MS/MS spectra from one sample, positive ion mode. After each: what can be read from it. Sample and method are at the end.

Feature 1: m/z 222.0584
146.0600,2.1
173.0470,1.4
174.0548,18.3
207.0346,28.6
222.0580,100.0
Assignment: Likely formula C11H11NO2S ([M+H]+, ion C11H12NO2S+). RT 231 s.
Peak assignments: 146.0600 = C9H8NO+ (C2H4OS lost); 174.0548 = C10H8NO2+ (CH4S lost); 207.0346 = C10H9NO2S+•; 222.0580 = C11H12NO2S+ precursor

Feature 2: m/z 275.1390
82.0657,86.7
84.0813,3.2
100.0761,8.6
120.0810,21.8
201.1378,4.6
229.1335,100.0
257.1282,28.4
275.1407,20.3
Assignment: Likely formula C15H18N2O3 ([M+H]+, ion C15H19N2O3+). RT 233 s.
Peak assignments: 82.0657 = C5H8N+ (C10H11NO3 lost); 100.0761 = C5H10NO+ (C10H9NO2 lost); 120.0810 = C8H10N+ (C7H9NO3 lost); 229.1335 = C14H17N2O+ (CH2O2 lost); 257.1282 = C15H17N2O2+ (H2O lost); 275.1407 = C15H19N2O3+ precursor

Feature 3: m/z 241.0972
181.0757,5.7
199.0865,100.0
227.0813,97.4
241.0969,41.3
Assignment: Likely formula C14H12N2O2 ([M+H]+, ion C14H13N2O2+). RT 233 s.
Peak assignments: 181.0757 = C12H9N2+ (C2H4O2 lost); 199.0865 = C12H11N2O+ (C2H2O lost); 227.0813 = C13H11N2O2+ (CH2 lost); 241.0969 = C14H13N2O2+ precursor
Structure candidates for C14H12N2O2 [M+H]+, most likely first: COC(=O)c1cc2c([nH]c3ccccc32)c(C)n1, p=0.16; something else, p=0.84

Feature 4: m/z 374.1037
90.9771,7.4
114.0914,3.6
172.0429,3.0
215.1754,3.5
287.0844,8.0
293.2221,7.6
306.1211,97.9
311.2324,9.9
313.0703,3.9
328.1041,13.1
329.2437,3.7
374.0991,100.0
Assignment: Unknown. RT 238 s.

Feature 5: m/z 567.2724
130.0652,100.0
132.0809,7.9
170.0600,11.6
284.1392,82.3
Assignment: Ion formula C32H35N6O4+; adduct and structure open. RT 238 s.
Peak assignments: 130.0652 = C9H8N+; 132.0809 = C9H10N+; 170.0600 = C11H8NO+; 284.1392 = C16H18N3O2+

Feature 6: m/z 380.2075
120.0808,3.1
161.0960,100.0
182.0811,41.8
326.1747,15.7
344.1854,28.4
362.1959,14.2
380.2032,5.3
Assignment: Best ion formula, uncertain: C20H30NO6+. RT 241 s.
Peak assignments: 161.0960 = C11H13O+; 182.0811 = C9H12NO3+ (C11H18O3 lost); 326.1747 = C20H24NO3+ (3 H2O lost); 344.1854 = C20H26NO4+ (2 H2O lost); 362.1959 = C20H28NO5+ (H2O lost); 380.2032 = C20H30NO6+ precursor

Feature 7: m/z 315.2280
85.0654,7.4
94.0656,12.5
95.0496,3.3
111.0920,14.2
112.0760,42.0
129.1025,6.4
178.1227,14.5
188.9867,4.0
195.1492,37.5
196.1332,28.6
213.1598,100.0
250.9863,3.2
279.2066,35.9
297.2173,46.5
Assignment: Likely formula C16H30N2O4 ([M+H]+, ion C16H31N2O4+). RT 244 s.
Peak assignments: 85.0654 = C5H9O+; 94.0656 = C6H8N+; 111.0920 = C6H11N2+; 112.0760 = C6H10NO+; 129.1025 = C6H13N2O+ (C10H18O3 lost); 195.1492 = C11H19N2O+ (C5H12O3 lost); 196.1332 = C11H18NO2+ (C5H13NO2 lost); 213.1598 = C11H21N2O2+ (C5H10O2 lost); 279.2066 = C16H27N2O2+ (2 H2O lost); 297.2173 = C16H29N2O3+ (H2O lost)
Structure candidates for C16H30N2O4 [M+H]+, most likely first: CC(C)CC(=O)NCC1CCC(NC(=O)CC(C)C)C(O)O1, p=0.15; something else, p=0.85

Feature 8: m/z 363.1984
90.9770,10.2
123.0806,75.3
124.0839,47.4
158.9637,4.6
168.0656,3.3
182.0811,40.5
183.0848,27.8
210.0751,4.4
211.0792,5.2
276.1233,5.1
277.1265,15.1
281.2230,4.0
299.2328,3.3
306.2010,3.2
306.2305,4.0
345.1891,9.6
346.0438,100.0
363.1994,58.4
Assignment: No confident match or formula. RT 249 s.

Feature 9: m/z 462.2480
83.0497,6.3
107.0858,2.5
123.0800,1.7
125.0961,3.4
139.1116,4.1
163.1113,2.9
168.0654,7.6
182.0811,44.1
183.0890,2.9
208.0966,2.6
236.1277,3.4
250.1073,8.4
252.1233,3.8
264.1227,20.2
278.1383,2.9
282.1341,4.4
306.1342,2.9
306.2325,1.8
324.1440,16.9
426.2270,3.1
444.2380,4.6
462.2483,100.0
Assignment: C25H36NO7+ fits the precursor and fragments; [M+H]+ of C25H35NO7. Structure not assigned. RT 250 s.
Peak assignments: 83.0497 = C5H7O+; 107.0858 = C8H11+; 125.0961 = C8H13O+; 139.1116 = C9H15O+; 163.1113 = C11H15O+; 168.0654 = C8H10NO3+; 182.0811 = C9H12NO3+; 208.0966 = C11H14NO3+; 236.1277 = C13H18NO3+; 250.1073 = C13H16NO4+; 252.1233 = C13H18NO4+; 264.1227 = C14H18NO4+ (C11H18O3 lost); 278.1383 = C15H20NO4+ (C10H16O3 lost); 282.1341 = C14H20NO5+ (C11H16O2 lost); 306.1342 = C16H20NO5+ (C9H16O2 lost); 324.1440 = C16H22NO6+ (C9H14O lost); 426.2270 = C25H32NO5+ (2 H2O lost); 444.2380 = C25H34NO6+ (H2O lost); 462.2483 = C25H36NO7+ precursor

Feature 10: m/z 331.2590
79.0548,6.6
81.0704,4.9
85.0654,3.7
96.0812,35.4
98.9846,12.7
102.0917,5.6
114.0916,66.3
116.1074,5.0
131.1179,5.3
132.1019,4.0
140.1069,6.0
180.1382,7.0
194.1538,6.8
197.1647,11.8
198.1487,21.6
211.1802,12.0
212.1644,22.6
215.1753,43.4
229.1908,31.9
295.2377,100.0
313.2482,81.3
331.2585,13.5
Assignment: Likely formula C17H34N2O4 ([M+H]+, ion C17H35N2O4+). RT 253 s.
Peak assignments: 79.0548 = C6H7+; 81.0704 = C6H9+; 96.0812 = C6H10N+; 102.0917 = C5H12NO+; 114.0916 = C6H12NO+; 116.1074 = C6H14NO+; 131.1179 = C6H15N2O+; 140.1069 = C8H14NO+ (C9H21NO3 lost); 180.1382 = C11H18NO+ (C6H17NO3 lost); 197.1647 = C11H21N2O+ (C6H14O3 lost); 198.1487 = C11H20NO2+ (C6H15NO2 lost); 211.1802 = C12H23N2O+ (C5H12O3 lost); 212.1644 = C12H22NO2+ (C5H13NO2 lost); 215.1753 = C11H23N2O2+ (C6H12O2 lost); 229.1908 = C12H25N2O2+ (C5H10O2 lost); 295.2377 = C17H31N2O2+ (2 H2O lost); 313.2482 = C17H33N2O3+ (H2O lost); 331.2585 = C17H35N2O4+ precursor

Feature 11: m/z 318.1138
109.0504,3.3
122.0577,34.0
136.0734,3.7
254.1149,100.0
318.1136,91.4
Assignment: Not annotated. RT 253 s.

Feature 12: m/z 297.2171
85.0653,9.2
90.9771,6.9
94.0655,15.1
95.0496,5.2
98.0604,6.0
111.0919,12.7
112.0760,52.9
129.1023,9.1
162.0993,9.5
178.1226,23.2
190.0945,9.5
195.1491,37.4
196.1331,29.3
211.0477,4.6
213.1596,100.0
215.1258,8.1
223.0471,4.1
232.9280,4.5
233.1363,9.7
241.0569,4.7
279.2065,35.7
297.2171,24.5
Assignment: Ion formula C16H29N2O3+; adduct and structure open. RT 255 s.
Peak assignments: 85.0653 = C5H9O+; 94.0655 = C6H8N+; 95.0496 = C6H7O+; 98.0604 = C5H8NO+ (C11H21NO2 lost); 111.0919 = C6H11N2+ (C10H18O3 lost); 112.0760 = C6H10NO+ (C10H19NO2 lost); 129.1023 = C6H13N2O+ (C10H16O2 lost); 178.1226 = C11H16NO+ (C5H13NO2 lost); 195.1491 = C11H19N2O+ (C5H10O2 lost); 196.1331 = C11H18NO2+ (C5H11NO lost); 213.1596 = C11H21N2O2+ (C5H8O lost); 279.2065 = C16H27N2O2+ (H2O lost); 297.2171 = C16H29N2O3+ precursor

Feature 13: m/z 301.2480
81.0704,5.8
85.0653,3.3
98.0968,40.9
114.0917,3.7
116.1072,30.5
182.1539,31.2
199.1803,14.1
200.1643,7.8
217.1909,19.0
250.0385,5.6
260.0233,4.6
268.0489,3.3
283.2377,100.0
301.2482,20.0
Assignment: Ion formula C16H33N2O3+; adduct and structure open. RT 256 s.
Peak assignments: 81.0704 = C6H9+; 98.0968 = C6H12N+; 116.1072 = C6H14NO+ (C10H19NO2 lost); 182.1539 = C11H20NO+ (C5H13NO2 lost); 199.1803 = C11H23N2O+ (C5H10O2 lost); 200.1643 = C11H22NO2+ (C5H11NO lost); 217.1909 = C11H25N2O2+ (C5H8O lost); 283.2377 = C16H31N2O2+ (H2O lost); 301.2482 = C16H33N2O3+ precursor

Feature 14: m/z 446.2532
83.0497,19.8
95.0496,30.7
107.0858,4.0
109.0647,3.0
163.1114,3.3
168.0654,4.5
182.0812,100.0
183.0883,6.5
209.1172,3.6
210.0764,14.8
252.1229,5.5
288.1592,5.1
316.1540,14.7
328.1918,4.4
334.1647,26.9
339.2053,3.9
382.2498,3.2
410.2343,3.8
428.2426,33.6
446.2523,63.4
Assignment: Ion formula C25H36NO6+; adduct and structure open. RT 262 s.
Peak assignments: 83.0497 = C5H7O+; 95.0496 = C6H7O+; 107.0858 = C8H11+; 168.0654 = C8H10NO3+; 182.0812 = C9H12NO3+; 210.0764 = C10H12NO4+; 252.1229 = C13H18NO4+ (C12H18O2 lost); 288.1592 = C17H22NO3+ (C8H14O3 lost); 316.1540 = C18H22NO4+ (C7H14O2 lost); 328.1918 = C20H26NO3+ (C5H10O3 lost); 334.1647 = C18H24NO5+ (C7H12O lost); 428.2426 = C25H34NO5+ (H2O lost); 446.2523 = C25H36NO6+ precursor

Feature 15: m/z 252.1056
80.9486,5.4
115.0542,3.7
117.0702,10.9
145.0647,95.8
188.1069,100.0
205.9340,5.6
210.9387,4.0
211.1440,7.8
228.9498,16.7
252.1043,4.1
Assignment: Level 4: C13H17NO2S | [M+H]+. RT 262 s.
Peak assignments: 117.0702 = C9H9+ (C4H9NO2S lost); 145.0647 = C10H9O+ (C3H9NOS lost); 188.1069 = C12H14NO+ (CH4OS lost); 252.1043 = C13H18NO2S+ precursor

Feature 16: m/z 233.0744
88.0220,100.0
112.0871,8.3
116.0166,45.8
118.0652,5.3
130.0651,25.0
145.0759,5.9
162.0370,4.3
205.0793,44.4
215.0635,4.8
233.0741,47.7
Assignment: Likely formula C12H12N2OS ([M+H]+, ion C12H13N2OS+). RT 265 s.
Peak assignments: 88.0220 = C3H6NS+ (C9H7NO lost); 116.0166 = C4H6NOS+ (C8H7N lost); 118.0652 = C8H8N+ (C4H5NOS lost); 130.0651 = C9H8N+ (C3H5NOS lost); 145.0759 = C9H9N2+ (C3H4OS lost); 162.0370 = C9H8NS+ (C3H5NO lost); 205.0793 = C11H13N2S+ (CO lost); 215.0635 = C12H11N2S+ (H2O lost); 233.0741 = C12H13N2OS+ precursor
Structure candidates for C12H12N2OS [M+H]+, most likely first: O=C1NCCSC1c1c[nH]c2ccccc12 (in silico), p=0.08; O=C1SCCNC1c1c[nH]c2ccccc12 (in silico), p=0.05; O=CN1CCSC1c1c[nH]c2ccccc12 (in silico), p=0.04; something else, p=0.83

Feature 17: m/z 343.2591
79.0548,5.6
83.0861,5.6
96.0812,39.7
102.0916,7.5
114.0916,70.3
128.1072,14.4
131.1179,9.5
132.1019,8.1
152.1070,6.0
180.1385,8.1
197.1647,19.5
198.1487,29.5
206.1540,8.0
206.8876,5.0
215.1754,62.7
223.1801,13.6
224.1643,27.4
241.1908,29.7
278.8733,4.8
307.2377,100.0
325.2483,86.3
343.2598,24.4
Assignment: Likely formula C18H34N2O4 ([M+H]+, ion C18H35N2O4+). RT 265 s.
Peak assignments: 79.0548 = C6H7+; 83.0861 = C6H11+; 96.0812 = C6H10N+; 102.0916 = C5H12NO+; 114.0916 = C6H12NO+; 128.1072 = C7H14NO+; 131.1179 = C6H15N2O+; 132.1019 = C6H14NO2+; 152.1070 = C9H14NO+ (C9H21NO3 lost); 180.1385 = C11H18NO+ (C7H17NO3 lost); 197.1647 = C11H21N2O+ (C7H14O3 lost); 198.1487 = C11H20NO2+ (C7H15NO2 lost); 215.1754 = C11H23N2O2+ (C7H12O2 lost); 223.1801 = C13H23N2O+ (C5H12O3 lost); 224.1643 = C13H22NO2+ (C5H13NO2 lost); 241.1908 = C13H25N2O2+ (C5H10O2 lost); 307.2377 = C18H31N2O2+ (2 H2O lost); 325.2483 = C18H33N2O3+ (H2O lost); 343.2598 = C18H35N2O4+ precursor

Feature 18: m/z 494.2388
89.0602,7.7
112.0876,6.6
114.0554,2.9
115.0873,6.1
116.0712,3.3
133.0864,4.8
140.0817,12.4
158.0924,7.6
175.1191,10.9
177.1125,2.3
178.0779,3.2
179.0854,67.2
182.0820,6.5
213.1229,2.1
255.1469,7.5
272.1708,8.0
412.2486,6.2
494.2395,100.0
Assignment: Likely formula C26H31N5O5 ([M+H]+, ion C26H32N5O5+). RT 270 s.
Peak assignments: 112.0876 = C5H10N3+; 114.0554 = C5H8NO2+; 115.0873 = C5H11N2O+; 116.0712 = C5H10NO2+; 140.0817 = C6H10N3O+; 158.0924 = C6H12N3O2+; 175.1191 = C6H15N4O2+; 179.0854 = C14H11+; 182.0820 = C9H12NO3+; 272.1708 = C11H22N5O3+; 494.2395 = C26H32N5O5+ precursor
Structure candidates for C26H31N5O5 [M+H]+, most likely first: NC(N)=NCCCC(NC(=O)OCC1c2ccccc2-c2ccccc21)C(=O)N1CCCC1C(=O)O, p=0.19; NC(N)=NCCCC(NC(=O)C1CCCN1C(=O)OCC1c2ccccc2-c2ccccc21)C(=O)O, p=0.19; something else, p=0.62

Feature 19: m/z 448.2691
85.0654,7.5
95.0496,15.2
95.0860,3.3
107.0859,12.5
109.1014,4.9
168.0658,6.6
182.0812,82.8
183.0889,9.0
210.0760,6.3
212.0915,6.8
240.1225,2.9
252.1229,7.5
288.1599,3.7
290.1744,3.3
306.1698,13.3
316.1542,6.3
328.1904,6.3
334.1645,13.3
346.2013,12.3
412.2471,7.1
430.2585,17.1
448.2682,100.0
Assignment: Ion formula C25H38NO6+; adduct and structure open. RT 270 s.
Peak assignments: 85.0654 = C5H9O+; 95.0496 = C6H7O+; 95.0860 = C7H11+; 107.0859 = C8H11+; 109.1014 = C8H13+; 168.0658 = C8H10NO3+; 182.0812 = C9H12NO3+; 183.0889 = C9H13NO3+•; 210.0760 = C10H12NO4+; 212.0915 = C10H14NO4+; 252.1229 = C13H18NO4+ (C12H20O2 lost); 288.1599 = C17H22NO3+ (C8H16O3 lost); 306.1698 = C17H24NO4+ (C8H14O2 lost); 316.1542 = C18H22NO4+ (C7H16O2 lost); 328.1904 = C20H26NO3+ (C5H12O3 lost); 334.1645 = C18H24NO5+ (C7H14O lost); 346.2013 = C20H28NO4+ (C5H10O2 lost); 412.2471 = C25H34NO4+ (2 H2O lost); 430.2585 = C25H36NO5+ (H2O lost); 448.2682 = C25H38NO6+ precursor

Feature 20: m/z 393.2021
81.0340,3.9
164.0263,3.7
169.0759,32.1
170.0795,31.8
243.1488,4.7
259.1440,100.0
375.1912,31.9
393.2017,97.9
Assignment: Likely formula C20H28N2O6 ([M+H]+, ion C20H29N2O6+). RT 273 s.
Peak assignments: 169.0759 = C11H9N2+; 243.1488 = C15H19N2O+ (C5H10O5 lost); 259.1440 = C15H19N2O2+ (C5H10O4 lost); 375.1912 = C20H27N2O5+ (H2O lost); 393.2017 = C20H29N2O6+ precursor
Structure candidates for C20H28N2O6 [M+H]+, most likely first: Hunanamycin A, Cc1cc2c3c(c1C)C(C)(C)CCn3c(=O)c(=O)n2CC(O)C(O)C(O)CO, p=0.49; Cc1cc2nc(OCC(O)C(O)C(O)CO)c(=O)n3c2c(c1C)C(C)(C)CC3, p=0.17; something else, p=0.34

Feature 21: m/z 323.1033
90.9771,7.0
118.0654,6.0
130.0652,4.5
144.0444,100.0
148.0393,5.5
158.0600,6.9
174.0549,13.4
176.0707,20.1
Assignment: Ion formula C18H15N2O4+; adduct and structure open. RT 275 s.
Peak assignments: 118.0654 = C8H8N+; 130.0652 = C9H8N+ (C9H7NO4 lost); 144.0444 = C9H6NO+ (C9H9NO3 lost); 148.0393 = C8H6NO2+ (C10H9NO2 lost); 158.0600 = C10H8NO+ (C8H7NO3 lost); 174.0549 = C10H8NO2+ (C8H7NO2 lost); 176.0707 = C10H10NO2+ (C8H5NO2 lost)

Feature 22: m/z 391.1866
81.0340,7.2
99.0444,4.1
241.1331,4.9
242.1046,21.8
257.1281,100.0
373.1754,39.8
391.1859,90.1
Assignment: Ion formula C20H27N2O6+; adduct and structure open. RT 281 s.
Peak assignments: 81.0340 = C5H5O+; 99.0444 = C5H7O2+; 241.1331 = C15H17N2O+ (C5H10O5 lost); 242.1046 = C14H14N2O2+•; 257.1281 = C15H17N2O2+ (C5H10O4 lost); 373.1754 = C20H25N2O5+ (H2O lost); 391.1859 = C20H27N2O6+ precursor

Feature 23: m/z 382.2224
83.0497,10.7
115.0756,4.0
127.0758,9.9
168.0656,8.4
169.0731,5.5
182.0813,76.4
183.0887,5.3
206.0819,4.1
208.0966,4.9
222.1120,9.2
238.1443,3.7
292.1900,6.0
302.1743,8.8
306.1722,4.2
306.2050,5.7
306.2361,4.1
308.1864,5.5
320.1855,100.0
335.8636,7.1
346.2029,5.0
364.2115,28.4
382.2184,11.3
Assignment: Ion formula C20H32NO6+; adduct and structure open. RT 282 s.
Peak assignments: 83.0497 = C5H7O+; 115.0756 = C6H11O2+; 127.0758 = C7H11O2+; 168.0656 = C8H10NO3+; 182.0813 = C9H12NO3+; 206.0819 = C11H12NO3+ (C9H20O3 lost); 208.0966 = C11H14NO3+ (C9H18O3 lost); 222.1120 = C12H16NO3+ (C8H16O3 lost); 292.1900 = C17H26NO3+ (C3H6O3 lost); 302.1743 = C18H24NO3+ (C2H8O3 lost); 308.1864 = C17H26NO4+ (C3H6O2 lost); 320.1855 = C18H26NO4+ (C2H6O2 lost); 346.2029 = C20H28NO4+ (2 H2O lost); 364.2115 = C20H30NO5+ (H2O lost); 382.2184 = C20H32NO6+ precursor

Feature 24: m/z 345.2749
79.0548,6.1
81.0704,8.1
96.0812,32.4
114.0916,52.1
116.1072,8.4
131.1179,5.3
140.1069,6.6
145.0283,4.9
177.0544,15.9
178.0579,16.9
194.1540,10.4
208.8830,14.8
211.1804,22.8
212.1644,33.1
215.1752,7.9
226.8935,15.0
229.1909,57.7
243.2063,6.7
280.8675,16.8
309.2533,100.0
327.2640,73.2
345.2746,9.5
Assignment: Likely formula C18H36N2O4 ([M+H]+, ion C18H37N2O4+). RT 282 s.
Peak assignments: 79.0548 = C6H7+; 81.0704 = C6H9+; 96.0812 = C6H10N+; 114.0916 = C6H12NO+; 116.1072 = C6H14NO+; 131.1179 = C6H15N2O+; 140.1069 = C8H14NO+; 211.1804 = C12H23N2O+ (C6H14O3 lost); 212.1644 = C12H22NO2+ (C6H15NO2 lost); 215.1752 = C11H23N2O2+ (C7H14O2 lost); 229.1909 = C12H25N2O2+ (C6H12O2 lost); 243.2063 = C13H27N2O2+ (C5H10O2 lost); 309.2533 = C18H33N2O2+ (2 H2O lost); 327.2640 = C18H35N2O3+ (H2O lost); 345.2746 = C18H37N2O4+ precursor

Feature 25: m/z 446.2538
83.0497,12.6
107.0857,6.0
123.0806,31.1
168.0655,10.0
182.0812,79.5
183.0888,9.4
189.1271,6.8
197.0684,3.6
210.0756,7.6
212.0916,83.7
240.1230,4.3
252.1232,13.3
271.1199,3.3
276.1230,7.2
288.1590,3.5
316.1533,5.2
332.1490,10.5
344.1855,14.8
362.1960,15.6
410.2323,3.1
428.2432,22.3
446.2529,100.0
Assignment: Ion formula C25H36NO6+; adduct and structure open. RT 283 s.
Peak assignments: 83.0497 = C5H7O+; 107.0857 = C8H11+; 123.0806 = C8H11O+; 168.0655 = C8H10NO3+; 182.0812 = C9H12NO3+; 183.0888 = C9H13NO3+•; 189.1271 = C13H17O+; 210.0756 = C10H12NO4+; 212.0916 = C10H14NO4+; 240.1230 = C12H18NO4+; 252.1232 = C13H18NO4+ (C12H18O2 lost); 276.1230 = C15H18NO4+ (C10H18O2 lost); 288.1590 = C17H22NO3+ (C8H14O3 lost); 316.1533 = C18H22NO4+ (C7H14O2 lost); 332.1490 = C18H22NO5+ (C7H14O lost); 344.1855 = C20H26NO4+ (C5H10O2 lost); 362.1960 = C20H28NO5+ (C5H8O lost); 428.2432 = C25H34NO5+ (H2O lost); 446.2529 = C25H36NO6+ precursor

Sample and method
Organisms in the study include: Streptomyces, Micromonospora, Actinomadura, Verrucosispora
MS platform: Q Exactive
This injection: strain: PTE-061; time: 7 days; extract: ethyl acetate; material: bacterial culture crude extract; medium: medium A1; method: Q Exactive, C18, positive mode
Project: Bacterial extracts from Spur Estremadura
